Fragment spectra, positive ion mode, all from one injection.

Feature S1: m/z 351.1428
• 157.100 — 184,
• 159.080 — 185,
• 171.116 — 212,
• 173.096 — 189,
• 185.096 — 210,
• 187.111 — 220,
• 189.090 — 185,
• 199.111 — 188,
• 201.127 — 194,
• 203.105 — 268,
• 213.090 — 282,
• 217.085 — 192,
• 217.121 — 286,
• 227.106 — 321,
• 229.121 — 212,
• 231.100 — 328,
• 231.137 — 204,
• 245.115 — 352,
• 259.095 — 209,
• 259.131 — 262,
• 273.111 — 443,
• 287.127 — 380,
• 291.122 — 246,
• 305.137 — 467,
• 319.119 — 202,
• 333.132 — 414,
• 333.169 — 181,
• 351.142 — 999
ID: Likely formula C18H22O7 ([M+H]+, ion C18H23O7+). Observed at 379 s.
Assigned peaks: 157.100 C12H13+ | 159.080 C11H11O+ | 171.116 C13H15+ | 173.096 C12H13O+ | 185.096 C13H13O+ | 187.111 C13H15O+ | 189.090 C12H13O2+ | 199.111 C14H15O+ | 201.127 C14H17O+ | 203.105 C13H15O2+ | 213.090 C14H13O2+ | 217.085 C13H13O3+ | 217.121 C14H17O2+ | 227.106 C15H15O2+ | 229.121 C15H17O2+ | 231.100 C14H15O3+ | 231.137 C15H19O2+ | 245.115 C15H17O3+ | 259.095 C15H15O4+ loss of C3H8O3 | 259.131 C16H19O3+ loss of C2H4O4 | 273.111 C16H17O4+ loss of C2H6O3 | 287.127 C17H19O4+ loss of CH2O2 + H2O | 291.122 C16H19O5+ loss of C2H4O2 | 305.137 C17H21O5+ loss of CH2O2 | 319.119 C17H19O6+ loss of CH4O | 333.132 C18H21O6+ loss of H2O | 351.142 C18H23O7+ (precursor)

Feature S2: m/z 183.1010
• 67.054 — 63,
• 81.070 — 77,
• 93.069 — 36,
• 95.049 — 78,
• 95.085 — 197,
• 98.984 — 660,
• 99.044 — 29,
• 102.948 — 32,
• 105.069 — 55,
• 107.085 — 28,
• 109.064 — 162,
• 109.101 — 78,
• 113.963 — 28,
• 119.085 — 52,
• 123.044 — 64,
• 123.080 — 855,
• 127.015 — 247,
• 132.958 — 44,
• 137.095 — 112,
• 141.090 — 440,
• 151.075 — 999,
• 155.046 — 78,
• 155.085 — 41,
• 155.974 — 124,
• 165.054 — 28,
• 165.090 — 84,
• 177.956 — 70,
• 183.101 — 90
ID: The ion is C10H15O3+. Observed at 370 s.
Assigned peaks: 67.054 C5H7+ | 81.070 C6H9+ | 95.049 C6H7O+ loss of C4H8O2 | 95.085 C7H11+ loss of C3H4O3 | 105.069 C8H9+ loss of C2H6O3 | 109.064 C7H9O+ loss of C3H6O2 | 109.101 C8H13+ loss of C2H2O3 | 119.085 C9H11+ loss of CH2O2 + H2O | 123.044 C7H7O2+ loss of C3H8O | 123.080 C8H11O+ loss of C2H4O2 | 137.095 C9H13O+ loss of CH2O2 | 141.090 C8H13O2+ loss of C2H2O | 151.075 C9H11O2+ loss of CH4O | 165.090 C10H13O2+ loss of H2O | 183.101 C10H15O3+ (precursor)

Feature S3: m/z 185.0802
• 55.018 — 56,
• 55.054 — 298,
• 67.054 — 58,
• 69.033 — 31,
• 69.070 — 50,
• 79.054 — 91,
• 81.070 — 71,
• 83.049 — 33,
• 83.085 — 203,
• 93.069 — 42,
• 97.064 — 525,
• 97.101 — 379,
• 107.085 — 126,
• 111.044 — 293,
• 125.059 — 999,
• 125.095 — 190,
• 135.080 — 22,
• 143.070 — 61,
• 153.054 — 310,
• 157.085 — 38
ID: The ion is C9H13O4+. Observed at 376 s.
Assigned peaks: 55.018 C3H3O+ | 55.054 C4H7+ | 67.054 C5H7+ | 69.070 C5H9+ | 79.054 C6H7+ | 81.070 C6H9+ | 83.085 C6H11+ | 93.069 C7H9+ loss of C2H4O4 | 97.064 C6H9O+ loss of C3H4O3 | 97.101 C7H13+ loss of C2O4 | 107.085 C8H11+ loss of CH2O4 | 111.044 C6H7O2+ loss of C3H6O2 | 125.059 C7H9O2+ loss of C2H4O2 | 143.070 C7H11O3+ loss of C2H2O | 153.054 C8H9O3+ loss of CH4O

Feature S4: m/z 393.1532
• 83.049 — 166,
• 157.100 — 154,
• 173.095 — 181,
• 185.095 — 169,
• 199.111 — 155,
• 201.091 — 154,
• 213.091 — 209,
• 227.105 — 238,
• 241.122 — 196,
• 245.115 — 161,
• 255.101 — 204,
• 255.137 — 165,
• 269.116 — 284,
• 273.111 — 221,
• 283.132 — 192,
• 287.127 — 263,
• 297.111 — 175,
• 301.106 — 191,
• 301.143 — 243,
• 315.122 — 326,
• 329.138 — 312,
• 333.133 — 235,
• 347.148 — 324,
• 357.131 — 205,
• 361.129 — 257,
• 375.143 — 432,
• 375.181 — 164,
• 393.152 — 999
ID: Likely formula C20H24O8 ([M+H]+, ion C20H25O8+). Observed at 375 s.
Assigned peaks: 83.049 C5H7O+ | 157.100 C12H13+ | 173.095 C12H13O+ | 185.095 C13H13O+ | 199.111 C14H15O+ | 201.091 C13H13O2+ | 213.091 C14H13O2+ | 227.105 C15H15O2+ | 241.122 C16H17O2+ | 245.115 C15H17O3+ | 255.101 C16H15O3+ | 255.137 C17H19O2+ | 269.116 C17H17O3+ | 273.111 C16H17O4+ | 283.132 C18H19O3+ | 287.127 C17H19O4+ | 297.111 C18H17O4+ loss of C2H8O4 | 301.106 C17H17O5+ loss of C3H8O3 | 301.143 C18H21O4+ loss of C2H4O4 | 315.122 C18H19O5+ loss of C2H6O3 | 329.138 C19H21O5+ loss of CH2O2 + H2O | 333.133 C18H21O6+ loss of C2H4O2 | 347.148 C19H23O6+ loss of CH2O2 | 357.131 C20H21O6+ loss of 2 H2O | 361.129 C19H21O7+ loss of CH4O | 375.143 C20H23O7+ loss of H2O | 393.152 C20H25O8+ (precursor)

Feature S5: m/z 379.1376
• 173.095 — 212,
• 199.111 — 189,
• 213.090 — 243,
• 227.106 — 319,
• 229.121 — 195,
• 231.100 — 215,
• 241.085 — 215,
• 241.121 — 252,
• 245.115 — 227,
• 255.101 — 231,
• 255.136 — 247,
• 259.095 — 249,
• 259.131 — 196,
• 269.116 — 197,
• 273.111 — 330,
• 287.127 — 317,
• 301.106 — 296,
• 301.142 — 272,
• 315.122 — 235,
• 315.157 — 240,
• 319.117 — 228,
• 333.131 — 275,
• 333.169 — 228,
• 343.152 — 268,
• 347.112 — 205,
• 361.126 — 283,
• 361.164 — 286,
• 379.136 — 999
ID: The ion is C19H23O8+. Observed at 377 s.
Assigned peaks: 173.095 C12H13O+ | 199.111 C14H15O+ | 213.090 C14H13O2+ | 227.106 C15H15O2+ | 229.121 C15H17O2+ | 231.100 C14H15O3+ | 241.085 C15H13O3+ | 241.121 C16H17O2+ | 245.115 C15H17O3+ | 255.101 C16H15O3+ | 255.136 C17H19O2+ | 259.095 C15H15O4+ | 259.131 C16H19O3+ | 269.116 C17H17O3+ | 273.111 C16H17O4+ | 287.127 C17H19O4+ loss of C2H4O4 | 301.106 C17H17O5+ loss of C2H6O3 | 301.142 C18H21O4+ loss of CH2O4 | 315.122 C18H19O5+ loss of CH2O2 + H2O | 319.117 C17H19O6+ loss of C2H4O2 | 333.131 C18H21O6+ loss of CH2O2 | 347.112 C18H19O7+ loss of CH4O | 361.126 C19H21O7+ loss of H2O | 379.136 C19H23O8+ (precursor)

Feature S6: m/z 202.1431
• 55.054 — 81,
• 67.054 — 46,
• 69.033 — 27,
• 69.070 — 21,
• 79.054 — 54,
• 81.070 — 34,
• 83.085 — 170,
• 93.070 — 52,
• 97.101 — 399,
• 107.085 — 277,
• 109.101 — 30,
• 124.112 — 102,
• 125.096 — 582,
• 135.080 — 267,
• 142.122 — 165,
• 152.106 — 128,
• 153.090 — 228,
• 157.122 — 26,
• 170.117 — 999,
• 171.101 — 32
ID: Likely formula C10H19NO3 ([M+H]+, ion C10H20NO3+). Class: Fatty Acyls. Observed at 379 s.
Assigned peaks: 55.054 C4H7+ | 67.054 C5H7+ | 79.054 C6H7+ | 83.085 C6H11+ | 93.070 C7H9+ | 97.101 C7H13+ | 107.085 C8H11+ loss of C2H9NO3 | 124.112 C8H14N+ loss of C2H6O3 | 125.096 C8H13O+ loss of C2H7NO2 | 135.080 C9H11O+ loss of CH9NO2 | 142.122 C8H16NO+ loss of C2H4O2 | 152.106 C9H14NO+ loss of CH6O2 | 153.090 C9H13O2+ loss of CH7NO | 170.117 C9H16NO2+ loss of CH4O
Possible structures for C10H19NO3 [M+H]+ (probability): 0.42 methyl 9-amino-9-oxononanoate, COC(=O)CCCCCCCC(N)=O | 0.03 10-amino-10-oxodecanoic acid, NC(=O)CCCCCCCCC(=O)O | 0.03 8-amino-3,6-dimethyl-8-oxooctanoic acid, CC(CCC(C)CC(=O)O)CC(N)=O | 0.52 something else

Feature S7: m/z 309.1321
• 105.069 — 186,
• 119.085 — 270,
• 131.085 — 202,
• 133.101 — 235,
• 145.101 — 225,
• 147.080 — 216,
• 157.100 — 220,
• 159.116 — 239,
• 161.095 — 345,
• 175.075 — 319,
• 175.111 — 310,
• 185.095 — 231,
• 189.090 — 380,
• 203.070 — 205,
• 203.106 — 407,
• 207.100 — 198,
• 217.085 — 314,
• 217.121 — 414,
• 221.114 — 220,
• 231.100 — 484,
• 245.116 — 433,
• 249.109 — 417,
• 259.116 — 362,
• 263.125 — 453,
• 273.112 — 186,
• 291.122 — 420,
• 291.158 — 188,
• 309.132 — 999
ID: Likely formula C16H20O6 ([M+H]+, ion C16H21O6+). Observed at 379 s.
Assigned peaks: 105.069 C8H9+ | 119.085 C9H11+ | 131.085 C10H11+ | 133.101 C10H13+ | 145.101 C11H13+ | 147.080 C10H11O+ | 157.100 C12H13+ | 159.116 C12H15+ | 161.095 C11H13O+ | 175.075 C11H11O2+ | 175.111 C12H15O+ | 185.095 C13H13O+ | 189.090 C12H13O2+ | 203.070 C12H11O3+ | 203.106 C13H15O2+ | 207.100 C12H15O3+ | 217.085 C13H13O3+ loss of C3H8O3 | 217.121 C14H17O2+ loss of C2H4O4 | 231.100 C14H15O3+ loss of C2H6O3 | 245.116 C15H17O3+ loss of CH2O2 + H2O | 259.116 C12H19O6+ loss of C4H2 | 273.112 C16H17O4+ loss of 2 H2O | 291.122 C16H19O5+ loss of H2O | 309.132 C16H21O6+ (precursor)

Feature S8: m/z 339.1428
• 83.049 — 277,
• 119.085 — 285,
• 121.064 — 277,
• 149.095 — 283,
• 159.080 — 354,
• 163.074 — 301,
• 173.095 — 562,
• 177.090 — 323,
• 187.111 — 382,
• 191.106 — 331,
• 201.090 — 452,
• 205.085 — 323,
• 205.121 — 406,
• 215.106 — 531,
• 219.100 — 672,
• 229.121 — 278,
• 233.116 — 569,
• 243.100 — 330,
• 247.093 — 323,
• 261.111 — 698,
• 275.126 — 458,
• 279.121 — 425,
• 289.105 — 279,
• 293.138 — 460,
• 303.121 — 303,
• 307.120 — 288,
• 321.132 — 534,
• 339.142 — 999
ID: Likely formula C17H22O7 ([M+H]+, ion C17H23O7+). Observed at 373 s.
Assigned peaks: 83.049 C5H7O+ | 119.085 C9H11+ | 121.064 C8H9O+ | 149.095 C10H13O+ | 159.080 C11H11O+ | 163.074 C10H11O2+ | 173.095 C12H13O+ | 177.090 C11H13O2+ | 187.111 C13H15O+ | 191.106 C12H15O2+ | 201.090 C13H13O2+ | 205.085 C12H13O3+ | 205.121 C13H17O2+ | 215.106 C14H15O2+ | 219.100 C13H15O3+ | 229.121 C15H17O2+ | 233.116 C14H17O3+ | 243.100 C15H15O3+ loss of C2H8O4 | 261.111 C15H17O4+ loss of C2H6O3 | 275.126 C16H19O4+ loss of CH2O2 + H2O | 279.121 C15H19O5+ loss of C2H4O2 | 289.105 C16H17O5+ loss of CH6O2 | 293.138 C16H21O5+ loss of CH2O2 | 303.121 C17H19O5+ loss of 2 H2O | 321.132 C17H21O6+ loss of H2O | 339.142 C17H23O7+ (precursor)

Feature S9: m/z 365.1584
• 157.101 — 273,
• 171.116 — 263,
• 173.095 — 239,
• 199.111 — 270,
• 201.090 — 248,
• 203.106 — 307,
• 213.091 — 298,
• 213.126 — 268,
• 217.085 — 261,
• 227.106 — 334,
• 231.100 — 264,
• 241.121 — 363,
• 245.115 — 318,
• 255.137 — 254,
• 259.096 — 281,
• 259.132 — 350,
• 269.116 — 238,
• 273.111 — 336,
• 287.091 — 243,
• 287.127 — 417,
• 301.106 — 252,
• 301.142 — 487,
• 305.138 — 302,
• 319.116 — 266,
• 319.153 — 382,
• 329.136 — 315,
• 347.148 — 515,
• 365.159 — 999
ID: Likely formula C19H24O7 ([M+H]+, ion C19H25O7+). Observed at 372 s.
Assigned peaks: 157.101 C12H13+ | 171.116 C13H15+ | 173.095 C12H13O+ | 199.111 C14H15O+ | 201.090 C13H13O2+ | 203.106 C13H15O2+ | 213.091 C14H13O2+ | 213.126 C15H17O+ | 217.085 C13H13O3+ | 227.106 C15H15O2+ | 231.100 C14H15O3+ | 241.121 C16H17O2+ | 245.115 C15H17O3+ | 255.137 C17H19O2+ | 259.096 C15H15O4+ | 259.132 C16H19O3+ | 269.116 C17H17O3+ loss of C2H8O4 | 273.111 C16H17O4+ loss of C3H8O3 | 287.091 C16H15O5+ loss of C3H10O2 | 287.127 C17H19O4+ loss of C2H6O3 | 301.106 C17H17O5+ loss of C2H8O2 | 301.142 C18H21O4+ loss of CH2O2 + H2O | 305.138 C17H21O5+ loss of C2H4O2 | 319.116 C17H19O6+ loss of C2H6O | 319.153 C18H23O5+ loss of CH2O2 | 329.136 C19H21O5+ loss of 2 H2O | 347.148 C19H23O6+ loss of H2O | 365.159 C19H25O7+ (precursor)

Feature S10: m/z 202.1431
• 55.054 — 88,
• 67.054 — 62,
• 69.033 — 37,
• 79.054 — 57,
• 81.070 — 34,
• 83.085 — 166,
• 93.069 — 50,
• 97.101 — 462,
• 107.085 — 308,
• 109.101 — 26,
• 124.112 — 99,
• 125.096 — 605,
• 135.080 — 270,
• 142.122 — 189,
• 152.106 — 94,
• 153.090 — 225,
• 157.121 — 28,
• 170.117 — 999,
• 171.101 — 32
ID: Likely formula C10H19NO3 ([M+H]+, ion C10H20NO3+). Class: Fatty Acyls. Observed at 374 s.
Assigned peaks: 55.054 C4H7+ | 67.054 C5H7+ | 79.054 C6H7+ | 83.085 C6H11+ | 93.069 C7H9+ | 97.101 C7H13+ | 107.085 C8H11+ loss of C2H9NO3 | 124.112 C8H14N+ loss of C2H6O3 | 125.096 C8H13O+ loss of C2H7NO2 | 135.080 C9H11O+ loss of CH9NO2 | 142.122 C8H16NO+ loss of C2H4O2 | 152.106 C9H14NO+ loss of CH6O2 | 153.090 C9H13O2+ loss of CH7NO | 170.117 C9H16NO2+ loss of CH4O
Possible structures for C10H19NO3 [M+H]+ (probability): 0.42 methyl 9-amino-9-oxononanoate, COC(=O)CCCCCCCC(N)=O | 0.03 10-amino-10-oxodecanoic acid, NC(=O)CCCCCCCCC(=O)O | 0.03 8-amino-3,6-dimethyl-8-oxooctanoic acid, CC(CCC(C)CC(=O)O)CC(N)=O | 0.52 something else

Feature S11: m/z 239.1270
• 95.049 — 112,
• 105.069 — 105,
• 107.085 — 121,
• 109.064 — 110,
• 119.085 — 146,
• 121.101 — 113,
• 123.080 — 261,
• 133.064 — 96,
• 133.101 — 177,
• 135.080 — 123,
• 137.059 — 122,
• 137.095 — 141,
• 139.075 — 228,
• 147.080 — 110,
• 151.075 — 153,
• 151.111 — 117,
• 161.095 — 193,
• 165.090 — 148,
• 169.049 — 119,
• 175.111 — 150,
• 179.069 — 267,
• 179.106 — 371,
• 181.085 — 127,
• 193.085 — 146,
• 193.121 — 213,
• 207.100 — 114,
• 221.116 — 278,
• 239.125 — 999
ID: Likely formula C13H18O4 ([M+H]+, ion C13H19O4+). Observed at 370 s.
Assigned peaks: 95.049 C6H7O+ | 105.069 C8H9+ | 107.085 C8H11+ | 109.064 C7H9O+ | 119.085 C9H11+ | 121.101 C9H13+ | 123.080 C8H11O+ | 133.064 C9H9O+ | 133.101 C10H13+ | 135.080 C9H11O+ | 137.059 C8H9O2+ | 137.095 C9H13O+ | 139.075 C8H11O2+ | 147.080 C10H11O+ loss of C3H8O3 | 151.075 C9H11O2+ loss of C4H8O2 | 151.111 C10H15O+ loss of C3H4O3 | 161.095 C11H13O+ loss of C2H6O3 | 165.090 C10H13O2+ loss of C3H6O2 | 169.049 C8H9O4+ loss of C5H10 | 175.111 C12H15O+ loss of CH2O2 + H2O | 179.069 C10H11O3+ loss of C3H8O | 179.106 C11H15O2+ loss of C2H4O2 | 181.085 C10H13O3+ loss of C3H6O | 193.085 C11H13O3+ loss of C2H6O | 193.121 C12H17O2+ loss of CH2O2 | 207.100 C12H15O3+ loss of CH4O | 221.116 C13H17O3+ loss of H2O | 239.125 C13H19O4+ (precursor)

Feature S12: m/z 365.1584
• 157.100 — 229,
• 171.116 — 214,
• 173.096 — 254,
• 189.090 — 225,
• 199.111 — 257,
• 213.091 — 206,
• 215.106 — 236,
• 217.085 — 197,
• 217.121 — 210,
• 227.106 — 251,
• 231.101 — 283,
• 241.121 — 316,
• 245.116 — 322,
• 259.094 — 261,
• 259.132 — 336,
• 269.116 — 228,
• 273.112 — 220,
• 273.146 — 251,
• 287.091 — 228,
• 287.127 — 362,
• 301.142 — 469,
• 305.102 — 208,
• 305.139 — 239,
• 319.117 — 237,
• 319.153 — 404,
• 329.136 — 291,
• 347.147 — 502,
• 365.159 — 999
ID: Likely formula C19H24O7 ([M+H]+, ion C19H25O7+). Observed at 378 s.
Assigned peaks: 157.100 C12H13+ | 171.116 C13H15+ | 173.096 C12H13O+ | 189.090 C12H13O2+ | 199.111 C14H15O+ | 213.091 C14H13O2+ | 215.106 C14H15O2+ | 217.085 C13H13O3+ | 217.121 C14H17O2+ | 227.106 C15H15O2+ | 231.101 C14H15O3+ | 241.121 C16H17O2+ | 245.116 C15H17O3+ | 259.094 C15H15O4+ | 259.132 C16H19O3+ | 269.116 C17H17O3+ loss of C2H8O4 | 273.112 C16H17O4+ loss of C3H8O3 | 273.146 C17H21O3+ loss of C2H4O4 | 287.091 C16H15O5+ loss of C3H10O2 | 287.127 C17H19O4+ loss of C2H6O3 | 301.142 C18H21O4+ loss of CH2O2 + H2O | 305.102 C16H17O6+ loss of C3H8O | 305.139 C17H21O5+ loss of C2H4O2 | 319.117 C17H19O6+ loss of C2H6O | 319.153 C18H23O5+ loss of CH2O2 | 329.136 C19H21O5+ loss of 2 H2O | 347.147 C19H23O6+ loss of H2O | 365.159 C19H25O7+ (precursor)

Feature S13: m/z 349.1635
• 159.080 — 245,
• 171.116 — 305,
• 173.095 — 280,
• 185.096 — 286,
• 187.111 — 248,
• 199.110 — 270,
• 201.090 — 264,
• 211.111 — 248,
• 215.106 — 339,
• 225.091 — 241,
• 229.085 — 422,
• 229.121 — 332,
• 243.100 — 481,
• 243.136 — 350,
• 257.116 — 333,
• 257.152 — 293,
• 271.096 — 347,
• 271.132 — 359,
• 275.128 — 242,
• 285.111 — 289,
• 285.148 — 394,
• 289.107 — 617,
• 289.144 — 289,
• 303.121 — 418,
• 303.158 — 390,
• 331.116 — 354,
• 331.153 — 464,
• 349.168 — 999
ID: Not annotated. Observed at 374 s.

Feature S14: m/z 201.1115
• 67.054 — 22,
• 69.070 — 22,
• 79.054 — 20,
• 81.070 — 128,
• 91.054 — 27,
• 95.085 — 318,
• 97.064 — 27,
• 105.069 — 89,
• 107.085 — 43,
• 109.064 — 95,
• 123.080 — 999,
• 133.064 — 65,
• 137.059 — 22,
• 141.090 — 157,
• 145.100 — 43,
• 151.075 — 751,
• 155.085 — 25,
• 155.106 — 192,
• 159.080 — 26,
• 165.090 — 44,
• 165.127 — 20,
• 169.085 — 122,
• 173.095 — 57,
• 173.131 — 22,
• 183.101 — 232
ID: The ion is C10H17O4+. Observed at 379 s.
Assigned peaks: 81.070 C6H9+ | 95.085 C7H11+ | 105.069 C8H9+ loss of C2H8O4 | 107.085 C8H11+ loss of C2H6O4 | 109.064 C7H9O+ loss of C3H8O3 | 123.080 C8H11O+ loss of C2H6O3 | 133.064 C9H9O+ loss of CH8O3 | 141.090 C8H13O2+ loss of C2H4O2 | 151.075 C9H11O2+ loss of CH6O2 | 155.106 C9H15O2+ loss of CH2O2 | 165.090 C10H13O2+ loss of 2 H2O | 169.085 C9H13O3+ loss of CH4O | 183.101 C10H15O3+ loss of H2O

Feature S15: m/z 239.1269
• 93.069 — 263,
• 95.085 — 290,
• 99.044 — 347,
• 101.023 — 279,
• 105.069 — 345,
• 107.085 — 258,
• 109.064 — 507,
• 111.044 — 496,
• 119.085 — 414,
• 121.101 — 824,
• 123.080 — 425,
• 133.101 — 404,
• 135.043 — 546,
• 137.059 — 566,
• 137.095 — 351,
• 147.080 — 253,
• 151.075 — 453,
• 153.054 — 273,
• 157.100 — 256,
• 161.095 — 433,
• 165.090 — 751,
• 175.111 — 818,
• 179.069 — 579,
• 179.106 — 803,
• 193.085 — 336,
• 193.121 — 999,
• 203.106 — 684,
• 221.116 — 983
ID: The ion is C13H19O4+. Observed at 376 s.
Assigned peaks: 93.069 C7H9+ | 95.085 C7H11+ | 99.044 C5H7O2+ | 101.023 C4H5O3+ | 105.069 C8H9+ | 107.085 C8H11+ | 109.064 C7H9O+ | 111.044 C6H7O2+ | 119.085 C9H11+ | 121.101 C9H13+ | 123.080 C8H11O+ | 133.101 C10H13+ | 135.043 C8H7O2+ | 137.059 C8H9O2+ | 137.095 C9H13O+ | 147.080 C10H11O+ loss of C3H8O3 | 151.075 C9H11O2+ loss of C4H8O2 | 153.054 C8H9O3+ loss of C5H10O | 157.100 C12H13+ loss of CH6O4 | 161.095 C11H13O+ loss of C2H6O3 | 165.090 C10H13O2+ loss of C3H6O2 | 175.111 C12H15O+ loss of CH2O2 + H2O | 179.069 C10H11O3+ loss of C3H8O | 179.106 C11H15O2+ loss of C2H4O2 | 193.085 C11H13O3+ loss of C2H6O | 193.121 C12H17O2+ loss of CH2O2 | 203.106 C13H15O2+ loss of 2 H2O | 221.116 C13H17O3+ loss of H2O

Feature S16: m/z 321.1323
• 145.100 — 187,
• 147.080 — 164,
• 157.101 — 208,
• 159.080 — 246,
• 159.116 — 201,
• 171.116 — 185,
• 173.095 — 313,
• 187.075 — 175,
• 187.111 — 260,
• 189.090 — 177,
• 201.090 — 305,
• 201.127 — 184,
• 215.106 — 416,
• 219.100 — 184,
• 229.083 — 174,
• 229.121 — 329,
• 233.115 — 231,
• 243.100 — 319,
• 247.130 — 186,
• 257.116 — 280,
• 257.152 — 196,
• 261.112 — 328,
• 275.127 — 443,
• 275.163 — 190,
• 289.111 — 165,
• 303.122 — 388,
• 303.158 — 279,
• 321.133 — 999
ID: Ion formula probably C17H21O6+. Observed at 371 s.
Assigned peaks: 145.100 C11H13+ | 147.080 C10H11O+ | 157.101 C12H13+ | 159.080 C11H11O+ | 159.116 C12H15+ | 171.116 C13H15+ | 173.095 C12H13O+ | 187.075 C12H11O2+ | 187.111 C13H15O+ | 189.090 C12H13O2+ | 201.090 C13H13O2+ | 201.127 C14H17O+ | 215.106 C14H15O2+ | 219.100 C13H15O3+ | 229.121 C15H17O2+ loss of C2H4O4 | 233.115 C14H17O3+ loss of C3H4O3 | 243.100 C15H15O3+ loss of C2H6O3 | 257.116 C16H17O3+ loss of CH2O2 + H2O | 261.112 C15H17O4+ loss of C2H4O2 | 275.127 C16H19O4+ loss of CH2O2 | 303.122 C17H19O5+ loss of H2O | 321.133 C17H21O6+ (precursor)

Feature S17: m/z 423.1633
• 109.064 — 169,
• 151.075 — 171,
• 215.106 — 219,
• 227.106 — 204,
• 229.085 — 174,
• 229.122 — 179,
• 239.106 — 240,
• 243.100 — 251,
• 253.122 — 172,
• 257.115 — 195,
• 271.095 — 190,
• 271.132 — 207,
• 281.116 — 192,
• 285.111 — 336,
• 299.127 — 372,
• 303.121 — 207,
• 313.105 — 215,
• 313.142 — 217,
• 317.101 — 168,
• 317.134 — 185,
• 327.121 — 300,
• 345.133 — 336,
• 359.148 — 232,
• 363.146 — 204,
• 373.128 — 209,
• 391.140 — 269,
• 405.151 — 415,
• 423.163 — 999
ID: Likely formula C21H26O9 ([M+H]+, ion C21H27O9+). Observed at 380 s.
Assigned peaks: 109.064 C7H9O+ | 151.075 C9H11O2+ | 215.106 C14H15O2+ | 227.106 C15H15O2+ | 229.085 C14H13O3+ | 229.122 C15H17O2+ | 239.106 C16H15O2+ | 243.100 C15H15O3+ | 253.122 C17H17O2+ | 271.095 C16H15O4+ | 271.132 C17H19O3+ | 281.116 C18H17O3+ | 285.111 C17H17O4+ | 299.127 C18H19O4+ | 303.121 C17H19O5+ | 313.105 C18H17O5+ | 313.142 C19H21O4+ | 317.101 C17H17O6+ | 327.121 C19H19O5+ loss of C2H8O4 | 345.133 C19H21O6+ loss of C2H6O3 | 359.148 C20H23O6+ loss of CH2O2 + H2O | 373.128 C20H21O7+ loss of CH6O2 | 391.140 C20H23O8+ loss of CH4O | 405.151 C21H25O8+ loss of H2O | 423.163 C21H27O9+ (precursor)

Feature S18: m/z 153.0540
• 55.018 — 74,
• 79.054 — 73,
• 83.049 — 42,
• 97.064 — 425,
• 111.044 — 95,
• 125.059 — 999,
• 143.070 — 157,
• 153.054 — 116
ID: The ion is C8H9O3+. Observed at 373 s.
Assigned peaks: 55.018 C3H3O+ loss of C5H6O2 | 79.054 C6H7+ loss of C2H2O3 | 83.049 C5H7O+ loss of C3H2O2 | 97.064 C6H9O+ loss of C2O2 | 111.044 C6H7O2+ loss of C2H2O | 125.059 C7H9O2+ loss of CO | 153.054 C8H9O3+ (precursor)

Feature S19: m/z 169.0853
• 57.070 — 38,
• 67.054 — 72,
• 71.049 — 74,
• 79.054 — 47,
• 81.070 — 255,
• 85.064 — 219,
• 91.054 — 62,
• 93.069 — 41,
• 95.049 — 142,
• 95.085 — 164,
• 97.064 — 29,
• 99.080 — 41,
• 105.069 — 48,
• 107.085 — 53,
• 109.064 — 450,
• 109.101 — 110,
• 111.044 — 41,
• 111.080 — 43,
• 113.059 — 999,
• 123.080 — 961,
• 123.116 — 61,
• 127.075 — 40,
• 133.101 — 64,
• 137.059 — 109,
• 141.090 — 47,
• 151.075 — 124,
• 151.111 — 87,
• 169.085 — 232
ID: Level 3: related to FA 9:2, with +O -H2 (+13.9793 Da). That gives C9H12O3 ([M+H]+). The link is tentative. Observed at 379 s.
Assigned peaks: 57.070 C4H9+ | 67.054 C5H7+ | 71.049 C4H7O+ loss of C5H6O2 | 79.054 C6H7+ loss of C3H6O3 | 81.070 C6H9+ loss of C3H4O3 | 85.064 C5H9O+ loss of C4H4O2 | 91.054 C7H7+ loss of C2H6O3 | 93.069 C7H9+ loss of C2H4O3 | 95.049 C6H7O+ loss of C3H6O2 | 95.085 C7H11+ loss of C2H2O3 | 97.064 C6H9O+ loss of C3H4O2 | 99.080 C6H11O+ loss of C3H2O2 | 107.085 C8H11+ loss of CH2O3 | 109.064 C7H9O+ loss of C2H4O2 | 111.044 C6H7O2+ loss of C3H6O | 111.080 C7H11O+ loss of C2H2O2 | 113.059 C6H9O2+ loss of C3H4O | 123.080 C8H11O+ loss of CH2O2 | 151.075 C9H11O2+ loss of H2O | 169.085 C9H13O3+ (precursor)

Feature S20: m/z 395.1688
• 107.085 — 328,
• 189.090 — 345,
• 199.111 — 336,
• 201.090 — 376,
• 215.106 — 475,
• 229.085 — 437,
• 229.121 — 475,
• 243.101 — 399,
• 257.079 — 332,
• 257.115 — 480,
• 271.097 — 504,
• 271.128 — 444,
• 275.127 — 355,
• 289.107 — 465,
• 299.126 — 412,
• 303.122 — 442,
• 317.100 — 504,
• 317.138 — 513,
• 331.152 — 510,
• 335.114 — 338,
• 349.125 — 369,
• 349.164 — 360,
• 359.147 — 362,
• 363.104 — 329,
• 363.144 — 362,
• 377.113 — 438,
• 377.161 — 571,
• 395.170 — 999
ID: Likely formula C20H26O8 ([M+H]+, ion C20H27O8+). Observed at 375 s.
Assigned peaks: 107.085 C8H11+ | 189.090 C12H13O2+ | 199.111 C14H15O+ | 201.090 C13H13O2+ | 215.106 C14H15O2+ | 229.085 C14H13O3+ | 229.121 C15H17O2+ | 243.101 C15H15O3+ | 257.115 C16H17O3+ | 275.127 C16H19O4+ | 289.107 C16H17O5+ | 299.126 C18H19O4+ loss of C2H8O4 | 303.122 C17H19O5+ loss of C3H8O3 | 317.100 C17H17O6+ loss of C3H10O2 | 317.138 C18H21O5+ loss of C2H6O3 | 331.152 C19H23O5+ loss of CH2O2 + H2O | 335.114 C17H19O7+ loss of C3H8O | 349.125 C18H21O7+ loss of C2H6O | 349.164 C19H25O6+ loss of CH2O2 | 359.147 C20H23O6+ loss of 2 H2O | 363.144 C19H23O7+ loss of CH4O | 377.161 C20H25O7+ loss of H2O | 395.170 C20H27O8+ (precursor)

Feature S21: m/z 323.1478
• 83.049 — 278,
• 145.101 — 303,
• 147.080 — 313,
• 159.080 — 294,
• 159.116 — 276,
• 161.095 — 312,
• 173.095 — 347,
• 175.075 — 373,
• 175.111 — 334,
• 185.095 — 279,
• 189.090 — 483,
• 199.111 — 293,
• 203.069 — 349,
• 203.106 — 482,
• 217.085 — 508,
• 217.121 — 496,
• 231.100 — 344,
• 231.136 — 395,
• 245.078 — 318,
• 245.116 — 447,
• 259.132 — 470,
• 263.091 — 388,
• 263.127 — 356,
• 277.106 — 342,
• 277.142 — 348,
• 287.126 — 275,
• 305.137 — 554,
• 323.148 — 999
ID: Likely formula C17H22O6 ([M+H]+, ion C17H23O6+). Observed at 378 s.
Assigned peaks: 83.049 C5H7O+ | 145.101 C11H13+ | 147.080 C10H11O+ | 159.080 C11H11O+ | 159.116 C12H15+ | 161.095 C11H13O+ | 173.095 C12H13O+ | 175.075 C11H11O2+ | 175.111 C12H15O+ | 185.095 C13H13O+ | 189.090 C12H13O2+ | 199.111 C14H15O+ | 203.069 C12H11O3+ | 203.106 C13H15O2+ | 217.085 C13H13O3+ | 217.121 C14H17O2+ | 231.100 C14H15O3+ loss of C3H8O3 | 231.136 C15H19O2+ loss of C2H4O4 | 245.116 C15H17O3+ loss of C2H6O3 | 259.132 C16H19O3+ loss of CH2O2 + H2O | 263.091 C14H15O5+ loss of C3H8O | 263.127 C15H19O4+ loss of C2H4O2 | 277.106 C15H17O5+ loss of C2H6O | 277.142 C16H21O4+ loss of CH2O2 | 287.126 C17H19O4+ loss of 2 H2O | 305.137 C17H21O5+ loss of H2O | 323.148 C17H23O6+ (precursor)

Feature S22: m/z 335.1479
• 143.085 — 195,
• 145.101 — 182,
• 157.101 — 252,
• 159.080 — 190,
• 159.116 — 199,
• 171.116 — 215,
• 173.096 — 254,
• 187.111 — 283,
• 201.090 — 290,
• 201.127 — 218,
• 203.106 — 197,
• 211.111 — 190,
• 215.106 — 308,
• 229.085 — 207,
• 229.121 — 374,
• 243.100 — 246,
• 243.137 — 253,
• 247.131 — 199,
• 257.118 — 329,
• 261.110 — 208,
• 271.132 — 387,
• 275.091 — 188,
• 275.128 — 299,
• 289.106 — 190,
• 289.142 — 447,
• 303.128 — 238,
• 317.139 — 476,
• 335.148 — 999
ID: The ion is C18H23O6+. Observed at 377 s.
Assigned peaks: 143.085 C11H11+ | 145.101 C11H13+ | 157.101 C12H13+ | 159.080 C11H11O+ | 159.116 C12H15+ | 171.116 C13H15+ | 173.096 C12H13O+ | 187.111 C13H15O+ | 201.090 C13H13O2+ | 201.127 C14H17O+ | 203.106 C13H15O2+ | 211.111 C15H15O+ | 215.106 C14H15O2+ | 229.085 C14H13O3+ | 229.121 C15H17O2+ | 243.100 C15H15O3+ loss of C3H8O3 | 243.137 C16H19O2+ loss of C2H4O4 | 247.131 C15H19O3+ loss of C3H4O3 | 257.118 C16H17O3+ loss of C2H6O3 | 261.110 C15H17O4+ loss of C3H6O2 | 271.132 C17H19O3+ loss of CH2O2 + H2O | 275.091 C15H15O5+ loss of C3H8O | 275.128 C16H19O4+ loss of C2H4O2 | 289.106 C16H17O5+ loss of C2H6O | 289.142 C17H21O4+ loss of CH2O2 | 317.139 C18H21O5+ loss of H2O | 335.148 C18H23O6+ (precursor)

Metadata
Source given for the study: environmental samples
Method: laboratory 16
Material: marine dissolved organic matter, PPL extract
Extract: PPL solid-phase extraction
Project: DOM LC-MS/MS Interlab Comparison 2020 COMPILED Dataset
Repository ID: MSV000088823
